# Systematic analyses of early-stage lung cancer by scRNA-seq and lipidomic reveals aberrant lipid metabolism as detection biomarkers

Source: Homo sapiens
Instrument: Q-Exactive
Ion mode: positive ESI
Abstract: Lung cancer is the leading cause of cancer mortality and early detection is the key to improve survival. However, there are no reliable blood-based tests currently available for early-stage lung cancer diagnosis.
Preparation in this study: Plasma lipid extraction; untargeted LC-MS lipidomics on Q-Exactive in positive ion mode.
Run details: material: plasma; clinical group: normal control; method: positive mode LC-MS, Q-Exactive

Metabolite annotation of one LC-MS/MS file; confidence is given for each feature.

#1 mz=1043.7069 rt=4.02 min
major, >30%:
104.108 [C5H14NO+] 184.074 522.358 1043.706 [precursor]
moderate, 10-30%:
86.097 [C5H12N+] 125.000
minor, <10%:
105.111 185.078 504.349 523.361
What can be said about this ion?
Ion formula C52H105N2O14P2+; adduct and structure open.

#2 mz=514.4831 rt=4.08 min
major, >30%:
57.071 [C4H9+] 59.061 71.087 [C5H11+] 85.102 [C6H13+] 101.061 [C5H9O2+] 111.045 [C6H7O2+] 129.055 [C6H9O3+] 147.066 [C6H11O4+]
moderate, 10-30%:
104.108 297.244
Identity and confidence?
Ion formula C31H64NO4+; adduct and structure open.

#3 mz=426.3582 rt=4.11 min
major, >30%:
85.029 [C4H5O2+] 426.359 [precursor]
moderate, 10-30%:
60.082 [C3H10N+]
minor, <10%:
144.102
Identity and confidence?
Ion formula C25H48NO4+; adduct and structure open.

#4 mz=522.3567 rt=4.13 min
major, >30%:
104.108 [C5H14NO+] 184.074 522.357 [precursor]
moderate, 10-30%:
86.097 [C5H12N+] 125.000 [C2H6O4P+]
minor, <10%:
60.082 [C3H10N+] 504.347 [C26H51NO6P+ loss of H2O]
Which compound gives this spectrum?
Lipid: LPC 18:1 (C26H52NO7P, [M+H]+). The chain is known only by its carbons and double bonds.

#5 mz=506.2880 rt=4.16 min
major, >30%:
103.040 [C4H7O3+]
moderate, 10-30%:
281.168 [C17H26ClO+] 506.292 [precursor]
minor, <10%:
59.061 71.086 [C5H11+] 91.933 104.108 155.026 [C8H8ClO+] 325.194 [C19H30ClO2+] 365.307 [C23H41O3+]
Which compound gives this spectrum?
C25H45ClNO7+; most likely C25H41ClO7 as [M+NH4]+. No structure assigned.
Chance of each structure for C25H41ClO7 [M+NH4]+: CCCCCCCCCc1ccc(OCCOCCOCCOCCOCC(=O)O)c(Cl)c1 (in silico), p=13% | none of these, p=87%

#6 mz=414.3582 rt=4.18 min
major, >30%:
99.045 [C5H7O2+] 414.359 [precursor]
moderate, 10-30%:
119.086 [C9H11+]
minor, <10%:
71.050 [C4H7O+] 95.086
Identity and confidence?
Ion formula C24H48NO4+; adduct and structure open.

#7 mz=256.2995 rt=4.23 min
major, >30%:
256.301 [precursor]
moderate, 10-30%:
57.071 [C4H9+]
minor, <10%:
59.061 71.086 [C5H11+] 85.102 [C6H13+] 91.929 91.934 141.001 159.031 196.170
Best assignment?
Ion formula C17H38N+; adduct and structure open.

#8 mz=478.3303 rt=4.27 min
major, >30%:
86.097 [C5H12N+] 478.331 [precursor]
moderate, 10-30%:
59.061 125.000 [C2H6O4P+] 163.016 [C5H8O4P+] 419.258 [C21H40O6P+ loss of C3H9N]
minor, <10%:
71.074 88.113 [C5H14N+] 181.027 [C5H10O5P+] 184.074
Which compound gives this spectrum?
[M+H-H2O]+ of LPC 16:0, C24H50NO7P.

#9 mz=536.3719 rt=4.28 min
major, >30%:
86.097 [C5H12N+] 104.108 [C5H14NO+] 198.090 [C6H17NO4P+] 536.373 [precursor]
moderate, 10-30%:
59.061 139.016 [C3H8O4P+] 184.074
minor, <10%:
60.082 [C3H10N+] 88.113 91.932
Identity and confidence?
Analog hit: LPC 18:1 | [M]+ | delta +14.0157 | +CH2. That gives C27H55NO7P+. Most simply one more CH2 (methylated form or homolog), position undetermined. Treat the relationship as a lead only.

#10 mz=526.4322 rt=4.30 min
major, >30%:
59.061 89.061 133.087 315.129 327.203 [C14H31O8+]
moderate, 10-30%:
71.086 [C5H11+] 163.112 [C11H15O+] 177.113 509.246
minor, <10%:
85.102 [C6H13+]
Identity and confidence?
C27H60NO8+; most likely C27H56O8 as [M+NH4]+. No structure assigned.
Chance of each structure for C27H56O8 [M+NH4]+: CCCCCCCCCCCCCOCCOCCOCCOCCOCCOCCOCCO, p=14% | CCCCCCCCCCCC(C)OCCOCCOCCOCCOCCOCCOCCO (in silico), p=5% | none of these, p=81%

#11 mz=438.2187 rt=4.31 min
major, >30%:
89.061 102.129 315.129 421.192 [C21H35Cl2O4+ loss of NH3]
moderate, 10-30%:
88.113 133.087 239.150 359.155 [C19H29Cl2O2+ loss of C2H9NO2]
minor, <10%:
71.086 [C5H11+] 316.133
What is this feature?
Ion formula C21H38Cl2NO4+; adduct and structure open.

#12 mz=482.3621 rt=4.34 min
major, >30%:
104.108 [C5H14NO+] 482.362 [precursor]
moderate, 10-30%:
86.097 [C5H12N+] 125.000 [C2H6O4P+] 184.074
minor, <10%:
60.082 [C3H10N+] 89.061 133.087 283.176 315.129
Best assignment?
Lipid LPC O-16:0 (C24H52NO6P, [M+H]+), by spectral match.
